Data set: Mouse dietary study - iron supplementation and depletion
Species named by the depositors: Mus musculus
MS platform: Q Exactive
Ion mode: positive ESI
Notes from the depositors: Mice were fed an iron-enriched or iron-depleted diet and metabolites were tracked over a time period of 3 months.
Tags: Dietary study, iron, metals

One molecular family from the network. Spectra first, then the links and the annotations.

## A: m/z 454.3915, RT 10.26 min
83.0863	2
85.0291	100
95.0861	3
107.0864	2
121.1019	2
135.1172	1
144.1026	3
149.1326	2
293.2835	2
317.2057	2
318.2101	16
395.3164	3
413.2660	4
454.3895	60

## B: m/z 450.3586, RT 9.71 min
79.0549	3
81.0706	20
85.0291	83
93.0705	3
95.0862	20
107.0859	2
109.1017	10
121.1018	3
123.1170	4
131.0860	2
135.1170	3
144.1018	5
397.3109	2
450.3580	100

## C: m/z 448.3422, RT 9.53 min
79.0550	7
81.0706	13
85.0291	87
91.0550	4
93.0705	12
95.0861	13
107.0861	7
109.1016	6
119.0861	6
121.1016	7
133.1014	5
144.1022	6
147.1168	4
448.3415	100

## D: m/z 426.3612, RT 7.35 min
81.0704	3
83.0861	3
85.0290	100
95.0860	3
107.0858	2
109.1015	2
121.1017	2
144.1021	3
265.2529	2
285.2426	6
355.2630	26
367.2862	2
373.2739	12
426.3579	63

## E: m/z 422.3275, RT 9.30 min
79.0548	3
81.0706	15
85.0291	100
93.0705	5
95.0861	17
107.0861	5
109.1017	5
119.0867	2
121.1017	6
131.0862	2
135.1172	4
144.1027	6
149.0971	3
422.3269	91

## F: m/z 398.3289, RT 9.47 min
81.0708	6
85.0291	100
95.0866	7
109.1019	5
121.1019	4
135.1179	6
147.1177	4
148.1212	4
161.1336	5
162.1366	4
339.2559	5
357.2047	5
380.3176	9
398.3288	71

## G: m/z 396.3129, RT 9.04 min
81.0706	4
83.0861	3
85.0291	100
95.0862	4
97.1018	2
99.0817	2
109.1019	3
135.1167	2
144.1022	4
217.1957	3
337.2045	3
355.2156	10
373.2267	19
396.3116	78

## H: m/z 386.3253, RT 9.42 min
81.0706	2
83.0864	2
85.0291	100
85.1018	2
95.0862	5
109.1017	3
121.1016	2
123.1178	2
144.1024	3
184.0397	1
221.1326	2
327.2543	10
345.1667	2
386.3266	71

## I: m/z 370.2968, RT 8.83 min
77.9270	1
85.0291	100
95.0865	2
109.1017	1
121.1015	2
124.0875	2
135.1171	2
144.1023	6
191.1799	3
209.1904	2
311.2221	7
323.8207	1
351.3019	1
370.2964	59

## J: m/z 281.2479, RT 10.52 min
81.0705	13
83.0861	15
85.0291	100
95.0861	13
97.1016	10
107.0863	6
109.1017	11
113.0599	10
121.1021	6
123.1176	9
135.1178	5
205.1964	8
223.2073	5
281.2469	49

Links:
I to A: +84.0948, +C6H12
I to F: +28.0321, +C2H4
I to G: +26.0161, +C2H2
I to D: +56.0644, +C4H8
F to B: +52.0297, +C4H4
F to E: +23.9986, +C2
F to C: +50.0133, +C4H2
J to F: +117.0809, +C5H11NO2
H to B: +64.0332, +C5H4

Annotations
I: Peaks explained: 311.2221 C18H31O4+, 144.1023 C7H14NO2+, 85.0291 C4H5O2+. CAR 14:1, C21H39NO4, [M+H]+; acylcarnitine by its class-specific fragments.
A: Lipid: CAR 20:1 (C27H51NO4, [M+H]+).
F: Lipid: CAR 16:1 (C23H43NO4, [M+H]+).
G: Fragment formulas: 95.0862 C7H11+, 85.0291 C4H5O2+. Composition C23H42NO4+; not identified further. Likely class: Fatty Acyls.
D: Level 3: C25H47NO4 | [M+H]+ | CAR 18:1 or isomer. Double-bond position and branching are not determined.
B: Level 3: CAR 20:3 | C27H47NO4 | [M+H]+.
E: Peaks explained: 144.1027 C7H14NO2+, 121.1017 C9H13+, 95.0861 C7H11+, 93.0705 C7H9+, 85.0291 C4H5O2+, 81.0706 C6H9+. Composition C25H44NO4+; not identified further. Likely class: Fatty Acyls.
C: CAR 20:4, C27H45NO4, [M+H]+; acylcarnitine by its class-specific fragments. Double-bond position and branching are not determined.
J: Main product ions: 113.0599 C6H9O2+, 109.1017 C8H13+, 95.0861 C7H11+, 85.0291 C4H5O2+, 83.0861 C6H11+, 81.0705 C6H9+. Composition C18H33O2+; not identified further.
H: Fragments are those of a acylcarnitine. Mass fits CAR 15:0, C22H43NO4, as [M+H]+.
